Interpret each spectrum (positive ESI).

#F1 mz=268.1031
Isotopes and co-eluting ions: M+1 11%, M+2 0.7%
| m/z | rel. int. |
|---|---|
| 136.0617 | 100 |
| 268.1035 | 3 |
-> C10H13N5O4, seen as [M+H]+; assigned to Adenosine, Nc1ncnc2c1ncn2C1OC(CO)C(O)C1O. Class: Purine nucleosides. (p = 0.91). Retention 12.5 min.
Ranked candidates for C10H13N5O4 [M+H]+: Adenosine, Nc1ncnc2c1ncn2C1OC(CO)C(O)C1O: 0.91 | none of these: 0.09
Peak assignments: 136.0617 = C5H6N5+ protonated adenine | 268.1035 = C10H14N5O4+ (precursor)

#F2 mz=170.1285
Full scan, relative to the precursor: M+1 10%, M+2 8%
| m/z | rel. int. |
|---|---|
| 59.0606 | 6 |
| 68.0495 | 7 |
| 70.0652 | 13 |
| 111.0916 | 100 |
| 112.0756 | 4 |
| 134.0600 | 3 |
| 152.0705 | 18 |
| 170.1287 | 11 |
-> Composition C8H16N3O+; not identified further. (p = 0.96). Retention 12.5 min.
Peak assignments: 59.0606 = C2H7N2+ (C6H9NO lost) | 68.0495 = C4H6N+ (C4H10N2O lost) | 70.0652 = C4H8N+ (C4H8N2O lost) | 111.0916 = C6H11N2+ (C2H5NO lost) | 170.1287 = C8H16N3O+ (precursor)

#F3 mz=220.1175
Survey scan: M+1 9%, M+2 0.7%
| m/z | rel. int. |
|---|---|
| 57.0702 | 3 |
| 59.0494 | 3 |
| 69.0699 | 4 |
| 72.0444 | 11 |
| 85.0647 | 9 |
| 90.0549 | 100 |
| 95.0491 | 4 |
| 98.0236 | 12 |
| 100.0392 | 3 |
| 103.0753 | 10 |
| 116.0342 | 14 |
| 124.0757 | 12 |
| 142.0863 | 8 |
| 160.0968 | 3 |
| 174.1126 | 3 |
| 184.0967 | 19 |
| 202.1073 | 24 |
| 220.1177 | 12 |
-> Level 2: pantothenic acid | C9H17NO5 | [M+H]+ | CC(C)(CO)C(O)C(=O)NCCC(=O)O. Class: Organooxygen compounds. Retention 12.5 min.
Peak assignments: 57.0702 = C4H9+ (C5H9NO5 lost) | 59.0494 = C3H7O+ (C6H11NO4 lost) | 69.0699 = C5H9+ (C4H9NO5 lost) | 72.0444 = C3H6NO+ (C6H12O4 lost) | 85.0647 = C5H9O+ (C4H9NO4 lost) | 90.0549 = C3H8NO2+ (C6H10O3 lost) | 95.0491 = C6H7O+ (C3H11NO4 lost) | 98.0236 = C4H4NO2+ (C5H14O3 lost) | 100.0392 = C4H6NO2+ (C5H12O3 lost) | 103.0753 = C5H11O2+ (C4H7NO3 lost) | 116.0342 = C4H6NO3+ (C5H12O2 lost) | 124.0757 = C7H10NO+ (C2H8O4 lost) | 142.0863 = C7H12NO2+ (C2H6O3 lost) | 160.0968 = C7H14NO3+ (C2H4O2 lost) | 174.1126 = C8H16NO3+ (CH2O2 lost) | 184.0967 = C9H14NO3+ (2 H2O lost) | 202.1073 = C9H16NO4+ (H2O lost) | 220.1177 = C9H18NO5+ (precursor)

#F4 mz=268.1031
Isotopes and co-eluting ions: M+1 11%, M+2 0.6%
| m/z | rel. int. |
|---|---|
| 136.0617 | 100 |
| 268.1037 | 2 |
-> C10H13N5O4, seen as [M+H]+; assigned to Adenosine, Nc1ncnc2c1ncn2C1OC(CO)C(O)C1O. Class: Purine nucleosides. (p = 0.91). Retention 12.6 min.
Ranked candidates for C10H13N5O4 [M+H]+: Adenosine, Nc1ncnc2c1ncn2C1OC(CO)C(O)C1O: 0.91 | none of these: 0.09
Peak assignments: 136.0617 = C5H6N5+ protonated adenine | 268.1037 = C10H14N5O4+ (precursor)

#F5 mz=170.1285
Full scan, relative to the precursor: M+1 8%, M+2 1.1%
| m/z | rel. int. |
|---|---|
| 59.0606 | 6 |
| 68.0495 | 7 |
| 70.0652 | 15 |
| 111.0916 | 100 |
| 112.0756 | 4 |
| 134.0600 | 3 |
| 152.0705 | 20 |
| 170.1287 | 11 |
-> Composition C8H16N3O+; not identified further. (p = 0.96). Retention 12.6 min.
Peak assignments: 59.0606 = C2H7N2+ (C6H9NO lost) | 68.0495 = C4H6N+ (C4H10N2O lost) | 70.0652 = C4H8N+ (C4H8N2O lost) | 111.0916 = C6H11N2+ (C2H5NO lost) | 170.1287 = C8H16N3O+ (precursor)

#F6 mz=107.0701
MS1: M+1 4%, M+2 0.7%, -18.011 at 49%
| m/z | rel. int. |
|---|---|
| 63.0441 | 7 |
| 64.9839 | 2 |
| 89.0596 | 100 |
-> Composition C4H11O3+; not identified further. (p = 1.00). Retention 12.7 min.
Ranked candidates for C4H10O3 [M+H]+: Diethylene glycol, OCCOCCO: 0.09 | 1,2,4-Butanetriol, OCCC(O)CO: 0.04 | none of these: 0.87
Peak assignments: 63.0441 = C2H7O2+ (C2H4O lost) | 89.0596 = C4H9O2+ (H2O lost)

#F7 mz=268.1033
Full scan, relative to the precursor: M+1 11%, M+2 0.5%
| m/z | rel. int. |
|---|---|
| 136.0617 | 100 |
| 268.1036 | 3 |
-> C10H13N5O4, seen as [M+H]+; assigned to Adenosine, Nc1ncnc2c1ncn2C1OC(CO)C(O)C1O. Class: Purine nucleosides. (p = 0.91). Retention 12.7 min.
Ranked candidates for C10H13N5O4 [M+H]+: Adenosine, Nc1ncnc2c1ncn2C1OC(CO)C(O)C1O: 0.91 | none of these: 0.09
Peak assignments: 136.0617 = C5H6N5+ protonated adenine | 268.1036 = C10H14N5O4+ (precursor)

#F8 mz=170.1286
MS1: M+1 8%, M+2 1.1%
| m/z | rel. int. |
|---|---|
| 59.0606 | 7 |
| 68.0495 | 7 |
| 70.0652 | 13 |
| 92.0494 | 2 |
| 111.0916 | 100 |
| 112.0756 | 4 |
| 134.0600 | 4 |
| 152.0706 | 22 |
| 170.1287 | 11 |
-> Composition C8H16N3O+; not identified further. (p = 0.96). Retention 12.8 min.
Peak assignments: 59.0606 = C2H7N2+ (C6H9NO lost) | 68.0495 = C4H6N+ (C4H10N2O lost) | 70.0652 = C4H8N+ (C4H8N2O lost) | 111.0916 = C6H11N2+ (C2H5NO lost) | 170.1287 = C8H16N3O+ (precursor)

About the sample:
Source: Mus musculus
Instrument: Thermo Exactive Plus Orbitrap
This injection: method: HILIC, positive mode; material: bone marrow-derived macrophages; time: 9 h; treatment: cystine starvation plus LPS; genotype: wild type; chromatography: HILIC; XBridge BEH Amide (150 x 2.1mm, 2.5um)
Project: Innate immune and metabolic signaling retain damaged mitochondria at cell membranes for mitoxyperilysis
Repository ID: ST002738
